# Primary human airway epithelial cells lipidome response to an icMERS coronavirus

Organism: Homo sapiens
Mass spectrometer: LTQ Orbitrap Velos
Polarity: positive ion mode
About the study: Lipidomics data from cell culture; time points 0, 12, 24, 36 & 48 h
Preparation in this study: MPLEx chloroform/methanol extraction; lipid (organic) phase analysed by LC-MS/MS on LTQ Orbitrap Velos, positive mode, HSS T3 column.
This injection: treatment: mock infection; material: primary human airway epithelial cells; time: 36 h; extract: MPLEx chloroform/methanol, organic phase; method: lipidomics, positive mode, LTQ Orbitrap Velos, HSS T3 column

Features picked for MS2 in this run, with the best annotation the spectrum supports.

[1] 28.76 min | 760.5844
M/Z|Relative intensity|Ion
184.0748|100|C12H10NO+
675.4043|19|
505.2759|12|
743.7152|11|
281.0648|8|
575.6441|8|
742.5858|8|
504.2974|7|
184.9010|6|
431.2256|5|
283.0997|5|
701.4573|4|
676.4008|4|
282.1107|4|
702.5944|4|
503.2114|3|
Call: [M+H]+ of PC 34:1, C42H82NO8P (rule-based lipid annotation).

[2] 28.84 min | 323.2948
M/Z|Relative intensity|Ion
113.0598|100|C6H9O2+
323.2938|90|precursor
123.1169|72|C9H15+
109.1013|70|C8H13+
137.1325|61|C10H17+ (C11H22O2 lost)
151.1481|48|C11H19+ (C10H20O2 lost)
95.0857|43|C7H11+
137.0961|37|C9H13O+ (C12H26O lost)
277.2889|37|C20H37+ (CH2O2 lost)
305.2839|33|C21H37O+ (H2O lost)
123.0805|33|C8H11O+
127.0754|31|C7H11O2+ (C14H28 lost)
141.0910|28|C8H13O2+ (C13H26 lost)
155.1067|26|C9H15O2+ (C12H24 lost)
165.1637|25|C12H21+ (C9H18O2 lost)
97.1013|25|C7H13+
151.1117|24|C10H15O+ (C11H24O lost)
179.1430|22|C12H19O+ (C9H20O lost)
Call: Likely formula C21H38O2 ([M+H]+, ion C21H39O2+).

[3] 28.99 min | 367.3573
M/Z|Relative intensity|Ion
109.1011|100|C8H13+
123.1167|96|C9H15+
95.0856|64|C7H11+
97.1012|55|C7H13+
111.1168|55|C8H15+
137.1323|53|C10H17+
151.1480|40|C11H19+
165.1636|25|C12H21+
125.1324|21|C9H17+
149.1321|19|C11H17+
135.1166|16|C10H15+
163.1480|16|C12H19+
121.1011|15|C9H13+
141.1274|14|C9H17O+
191.1795|14|C14H23+ (C10H24O2 lost)
107.0854|13|C8H11+
177.1633|13|C13H21+ (C11H26O2 lost)
205.1942|13|
Call: Likely formula C24H46O2 ([M+H]+, ion C24H47O2+).

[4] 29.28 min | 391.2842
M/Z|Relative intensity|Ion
149.0232|100|C8H5O3+
109.1010|32|C8H13+
95.0856|28|C7H11+
123.1168|26|C9H15+
121.1009|16|C9H13+
123.0802|16|C8H11O+
137.0959|15|C9H13O+
97.1012|14|C7H13+
107.0855|12|C8H11+
137.1322|11|C10H17+
149.1325|10|C11H17+
149.0596|10|C9H9O2+
163.1482|9|C12H19+
111.0804|9|C7H11O+
111.1165|9|C8H15+
151.1476|8|C11H19+
135.1170|7|C10H15+
135.0805|7|C9H11O+
Call: Likely formula C24H38O4 ([M+H]+, ion C24H39O4+).

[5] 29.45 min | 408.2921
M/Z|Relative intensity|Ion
136.0428|100|C4H10NO2S+
109.1013|46|C8H13+
95.0857|44|C7H11+
149.1325|43|C11H17+
123.1169|38|C9H15+
121.1013|32|C9H13+
135.1169|27|C10H15+
107.0856|21|C8H11+
408.2918|16|precursor
137.1325|16|C10H17+
163.1481|15|C12H19+
191.1795|12|C14H23+
119.0162|12|C4H7O2S+
93.0700|11|C7H9+
177.1637|11|C13H21+
273.2577|9|C20H33+ (C4H9NO2S lost)
203.1789|9|C15H23+
161.1325|8|C12H17+
Call: Likely formula C24H41NO2S ([M+H]+, ion C24H42NO2S+). Likely class: Prenol lipids.
Chance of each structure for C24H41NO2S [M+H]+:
COC(=O)C(N)CSCC=C(C)CCC=C(C)CCC=C(C)CCC=C(C)C: 0.33
COC(=O)C(CS)NCC=C(C)CCC=C(C)CCC=C(C)CCC=C(C)C: 0.05
COC(=O)C(N)CSC(C=C(C)CCC=C(C)C)CC=C(C)CCC=C(C)C: 0.03
something else: 0.59

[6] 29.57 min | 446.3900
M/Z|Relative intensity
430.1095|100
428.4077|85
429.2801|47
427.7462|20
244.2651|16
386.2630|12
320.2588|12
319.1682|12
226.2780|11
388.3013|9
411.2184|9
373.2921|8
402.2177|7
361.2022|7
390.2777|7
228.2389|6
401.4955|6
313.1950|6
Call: Unknown.

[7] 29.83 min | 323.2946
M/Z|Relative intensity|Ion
109.1012|100|C8H13+
123.1169|86|C9H15+
113.0598|81|C6H9O2+
95.0856|77|C7H11+
137.1324|72|C10H17+ (C11H22O2 lost)
323.2922|64|precursor
151.1481|62|C11H19+ (C10H20O2 lost)
305.2839|47|C21H37O+ (H2O lost)
155.1066|42|C9H15O2+ (C12H24 lost)
97.1013|35|C7H13+
165.1637|33|C12H21+ (C9H18O2 lost)
123.0805|31|C8H11O+
137.0961|31|C9H13O+ (C12H26O lost)
111.1169|28|C8H15+
127.0754|27|C7H11O2+ (C14H28 lost)
277.2888|26|C20H37+ (CH2O2 lost)
183.1377|24|C11H19O2+ (C10H20 lost)
179.1430|24|C12H19O+ (C9H20O lost)
Call: Likely formula C21H38O2 ([M+H]+, ion C21H39O2+).

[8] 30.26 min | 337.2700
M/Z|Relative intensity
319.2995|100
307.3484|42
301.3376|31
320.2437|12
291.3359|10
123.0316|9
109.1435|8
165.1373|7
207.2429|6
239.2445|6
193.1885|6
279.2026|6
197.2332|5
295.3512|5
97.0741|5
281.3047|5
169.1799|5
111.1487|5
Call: Not annotated.

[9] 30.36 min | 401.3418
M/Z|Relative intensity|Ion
383.3316|100|C27H43O+ (H2O lost)
401.3418|54|precursor
175.1120|10|C12H15O+
365.3213|8|C27H41+ (2 H2O lost)
95.0858|7|C7H11+
177.1277|4|C12H17O+
207.2110|3|
Call: The ion is C27H45O2+. Likely class: Steroids and steroid derivatives.

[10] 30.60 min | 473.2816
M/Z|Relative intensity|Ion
417.2184|100|C24H34O4P+ (C4H8 lost)
361.1564|55|C20H26O4P+ (C8H16 lost)
473.2813|11|precursor
305.0936|10|C16H18O4P+ (C12H24 lost)
319.1095|4|
363.1720|4|
Call: Likely formula C28H41O4P ([M+H]+, ion C28H42O4P+). Likely class: Organic phosphoric acids and derivatives.
Chance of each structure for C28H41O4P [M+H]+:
CC(C)(C)c1cc2c(c(C(C)(C)C)c1)OP(=O)(O)Oc1c-2cc(C(C)(C)C)cc1C(C)(C)C: 0.49
CCCc1cc2c(c(C(C)(C)C)c1)OP(=O)(O)Oc1c(cc(CCC)cc1C(C)(C)C)CC2: 0.03
something else: 0.48

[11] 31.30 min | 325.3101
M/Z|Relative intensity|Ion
109.1013|100|C8H13+
95.0857|81|C7H11+
123.1167|81|C9H15+
97.1013|64|C7H13+
111.1168|55|C8H15+
297.2208|54|
307.2962|43|
121.1013|34|C9H13+
149.1323|32|C11H17+ (C10H24O2 lost)
135.1168|31|C10H15+ (C11H26O2 lost)
137.1324|29|C10H17+ (C11H24O2 lost)
163.1485|26|C12H19+ (C9H22O2 lost)
151.1477|25|C11H19+ (C10H22O2 lost)
107.0858|21|C8H11+
139.1111|18|C9H15O+ (C12H26O lost)
241.1585|17|
293.2958|17|
177.1640|16|C13H21+ (C8H20O2 lost)
Call: Likely formula C21H40O2 ([M+H]+, ion C21H41O2+).

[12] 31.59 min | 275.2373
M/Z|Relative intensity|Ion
275.2370|100|precursor
257.2264|51|C19H29+ (H2O lost)
151.1482|10|C11H19+ (C8H12O lost)
123.1170|8|C9H15+ (C10H16O lost)
149.1326|8|C11H17+ (C8H14O lost)
125.0962|6|C8H13O+ (C11H18 lost)
109.1013|5|C8H13+ (C11H18O lost)
147.1170|5|C11H15+ (C8H16O lost)
137.0962|5|C9H13O+ (C10H18 lost)
135.1170|5|C10H15+ (C9H16O lost)
201.1636|3|C15H21+ (C4H10O lost)
177.1638|3|C13H21+ (C6H10O lost)
175.1481|2|C13H19+ (C6H12O lost)
133.1014|2|C10H13+ (C9H18O lost)
163.1483|2|C12H19+ (C7H12O lost)
95.0857|2|C7H11+ (C12H20O lost)
151.1119|2|C10H15O+ (C9H16 lost)
121.1013|2|
Call: Likely formula C19H30O ([M+H]+, ion C19H31O+).

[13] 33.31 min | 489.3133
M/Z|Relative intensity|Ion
377.1881|100|C21H30O4P+ (C8H16 lost)
433.2501|30|C25H38O4P+ (C4H8 lost)
321.1253|18|C17H22O4P+ (C12H24 lost)
489.3130|5|precursor
Call: Likely formula C29H45O4P ([M+H]+, ion C29H46O4P+).
Chance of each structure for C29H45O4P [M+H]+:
bis(2,4-ditert-butylphenyl) methyl phosphate, COP(=O)(Oc1ccc(C(C)(C)C)cc1C(C)(C)C)Oc1ccc(C(C)(C)C)cc1C(C)(C)C: 0.33
something else: 0.67

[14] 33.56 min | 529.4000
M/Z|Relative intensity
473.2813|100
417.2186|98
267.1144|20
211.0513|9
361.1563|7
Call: Unknown.

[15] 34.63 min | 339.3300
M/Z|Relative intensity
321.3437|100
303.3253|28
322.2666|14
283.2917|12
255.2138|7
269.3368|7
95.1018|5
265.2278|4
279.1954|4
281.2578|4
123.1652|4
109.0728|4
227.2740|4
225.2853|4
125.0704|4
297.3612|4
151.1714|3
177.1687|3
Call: No annotation.

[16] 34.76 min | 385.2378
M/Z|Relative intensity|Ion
385.2372|100|precursor
283.1694|36|C19H23O2+ (C5H10O2 lost)
367.2271|31|C24H31O3+ (H2O lost)
339.2321|25|C23H31O2+ (CH2O2 lost)
217.1222|13|C14H17O2+ (C10H16O2 lost)
311.1643|13|C20H23O3+ (C4H10O lost)
323.3307|7|
324.3311|3|
367.3345|3|
189.0909|3|C12H13O2+ (C12H20O2 lost)
255.1015|2|C16H15O3+ (C8H18O lost)
103.0754|2|C5H11O2+
356.3795|2|
329.1748|2|C20H25O4+ (C4H8 lost)
Call: The ion is C24H33O4+.

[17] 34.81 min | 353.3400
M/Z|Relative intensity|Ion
353.3409|100|precursor
109.1012|97|C8H13+
149.1324|55|C11H17+
123.1169|49|C9H15+
97.1012|43|C7H13+
111.1169|40|C8H15+
151.1481|38|C11H19+
95.0856|37|C7H11+
125.0961|34|C8H13O+
137.1325|27|C10H17+
121.1012|26|C9H13+
191.1792|22|C14H23+ (C9H22O2 lost)
107.0855|22|C8H11+
135.1167|16|C10H15+
125.1324|14|C9H17+
335.3315|13|C23H43O+ (H2O lost)
317.3207|11|C23H41+ (2 H2O lost)
163.1480|11|C12H19+ (C11H26O2 lost)
Call: Likely formula C23H44O2 ([M+H]+, ion C23H45O2+).

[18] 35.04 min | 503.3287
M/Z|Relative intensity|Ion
391.2034|100|C22H32O4P+ (C8H16 lost)
347.1772|100|C20H28O3P+ (C10H20O lost)
447.2656|54|C26H40O4P+ (C4H8 lost)
403.2397|27|C24H36O3P+ (C6H12O lost)
291.1142|23|C16H20O3P+
441.2910|21|
385.2292|14|
503.3282|10|precursor
151.1117|7|C10H15O+
335.1406|7|C18H24O4P+ (C12H24 lost)
241.0989|6|C12H18O3P+
329.1668|6|
215.0825|4|
197.0723|3|
Call: Likely formula C30H47O4P ([M+H]+, ion C30H48O4P+). Likely class: Benzene and substituted derivatives.
Chance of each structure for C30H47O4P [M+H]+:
bis(2,4-ditert-butylphenyl) 2-hydroxyethyl phosphite, CC(C)(C)c1ccc(OP(OCCO)Oc2ccc(C(C)(C)C)cc2C(C)(C)C)c(C(C)(C)C)c1: 0.42
something else: 0.58

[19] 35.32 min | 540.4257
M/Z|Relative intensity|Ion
340.3214|100|C21H42NO2+
540.4258|37|precursor
123.1170|24|C9H15+
283.2635|10|C18H35O2+
366.3370|5|C23H44NO2+ (C8H14O4 lost)
300.2901|5|C18H38NO2+
Call: Likely formula C31H57NO6 ([M+H]+, ion C31H58NO6+). Likely class: Fatty Acyls.
Chance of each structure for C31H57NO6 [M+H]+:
CCCCCCCCCCCCCCCC(=O)OCCN1C(C)(C)CC(OC(=O)CCC(=O)O)CC1(C)C (in silico): 0.22
something else: 0.78

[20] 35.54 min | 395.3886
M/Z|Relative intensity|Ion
109.1012|100|C8H13+
123.1168|74|C9H15+
95.0856|54|C7H11+
97.1013|51|C7H13+
111.1170|49|C8H15+
137.1324|42|C10H17+
151.1481|42|C11H19+
149.1324|22|C11H17+
165.1636|20|C12H21+
121.1012|17|C9H13+
191.1795|17|C14H23+
135.1167|16|C10H15+
125.1324|12|C9H17+
127.1116|11|C8H15O+
107.0856|11|C8H11+
163.1479|11|C12H19+
177.1631|10|C13H21+
169.1587|9|C11H21O+
Call: Likely formula C26H50O2 ([M+H]+, ion C26H51O2+).

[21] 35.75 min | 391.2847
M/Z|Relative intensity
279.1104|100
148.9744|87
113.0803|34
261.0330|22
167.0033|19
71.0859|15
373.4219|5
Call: No confident match or formula.

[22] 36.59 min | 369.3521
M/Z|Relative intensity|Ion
369.3527|100|precursor
161.1325|14|C12H17+
147.1169|14|C11H15+
135.1168|10|C10H15+
109.1012|8|C8H13+
259.2419|6|C19H31+ (C8H14 lost)
243.2107|6|C18H27+ (C9H18 lost)
95.0857|6|C7H11+
175.1480|6|C13H19+ (C14H26 lost)
149.1324|6|C11H17+
215.1792|5|C16H23+ (C11H22 lost)
287.2732|5|C21H35+ (C6H10 lost)
203.1791|5|C15H23+ (C12H22 lost)
189.1635|5|C14H21+ (C13H24 lost)
257.2264|5|C19H29+ (C8H16 lost)
233.2261|4|C17H29+ (C10H16 lost)
123.1169|4|C9H15+
273.2575|4|C20H33+ (C7H12 lost)
Call: The ion is C27H45+. Likely class: Steroids and steroid derivatives.

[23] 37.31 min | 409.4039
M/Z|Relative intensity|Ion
109.1012|100|C8H13+
123.1168|93|C9H15+
95.0856|64|C7H11+
97.1012|56|C7H13+
111.1169|53|C8H15+
137.1323|51|C10H17+
151.1479|46|C11H19+
165.1636|28|C12H21+
125.1323|25|C9H17+
149.1324|19|C11H17+
135.1168|15|C10H15+
121.1009|13|C9H13+
107.0856|11|C8H11+
183.1746|10|C12H23O+
193.1960|10|C14H25+
179.1799|10|C13H23+
177.1635|10|C13H21+
163.1482|10|C12H19+
Call: Likely formula C27H52O2 ([M+H]+, ion C27H53O2+).

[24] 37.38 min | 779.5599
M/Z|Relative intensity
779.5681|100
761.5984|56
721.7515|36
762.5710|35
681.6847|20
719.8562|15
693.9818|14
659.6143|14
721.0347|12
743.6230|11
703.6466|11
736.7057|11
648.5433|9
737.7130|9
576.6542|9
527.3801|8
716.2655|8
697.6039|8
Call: Unknown.

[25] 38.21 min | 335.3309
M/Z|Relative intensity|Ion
335.3314|100|precursor
109.1012|23|C8H13+
123.1169|22|C9H15+
167.1430|15|C11H19O+ (C12H24 lost)
125.0961|13|C8H13O+
149.1324|13|C11H17+ (C12H26O lost)
95.0856|12|C7H11+
111.1169|11|C8H15+
317.3202|11|C23H41+ (H2O lost)
191.1794|11|C14H23+ (C9H20O lost)
97.1012|11|C7H13+
121.1011|11|C9H13+
137.1325|9|C10H17+ (C13H26O lost)
97.0648|9|C6H9O+
107.0856|7|C8H11+
151.1480|7|C11H19+ (C12H24O lost)
135.1168|6|C10H15+
177.1637|6|C13H21+ (C10H22O lost)
Call: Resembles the [M+H-H2O]+ spectrum of Lactobacillic acid (CCCCCCC1CC1CCCCCCCCCC(=O)O, m/z 279.2682); the precursor differs by +C4H8. (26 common, 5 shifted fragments) Ion formula C23H43O+. The scaffold is a hypothesis.

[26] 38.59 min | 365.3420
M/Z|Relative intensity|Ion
113.0599|100|C6H9O2+
109.1014|66|C8H13+
123.1171|66|C9H15+
137.1327|61|C10H17+
151.1483|52|C11H19+
95.0857|48|C7H11+
155.1069|36|C9H15O2+
365.3419|36|precursor
137.0962|33|C9H13O+
127.0755|31|C7H11O2+
123.0807|29|C8H11O+
97.1014|26|C7H13+
165.1639|25|C12H21+
347.3310|24|C24H43O+ (H2O lost)
179.1431|22|C12H19O+ (C12H26O lost)
141.0912|22|C8H13O2+
151.1119|22|C10H15O+
165.1275|20|C11H17O+
Call: The ion is C24H45O2+.

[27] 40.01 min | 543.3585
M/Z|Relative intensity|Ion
431.2344|100|C25H36O4P+ (C8H16 lost)
487.2969|55|C29H44O4P+ (C4H8 lost)
375.1721|12|C21H28O4P+ (C12H24 lost)
543.3594|10|precursor
Call: Likely formula C33H51O4P ([M+H]+, ion C33H52O4P+).
Chance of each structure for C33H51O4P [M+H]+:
CCC(C)OP1(=O)Oc2c(cc(C(C)(C)C)cc2C(C)(C)C)Cc2cc(C(C)(C)C)cc(C(C)(C)C)c2O1: 0.12
something else: 0.88

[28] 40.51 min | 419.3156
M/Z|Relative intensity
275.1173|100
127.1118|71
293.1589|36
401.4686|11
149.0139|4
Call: Unassigned.

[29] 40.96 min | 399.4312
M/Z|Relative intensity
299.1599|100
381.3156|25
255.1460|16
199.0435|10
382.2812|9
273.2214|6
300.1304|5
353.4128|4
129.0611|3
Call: Unknown.
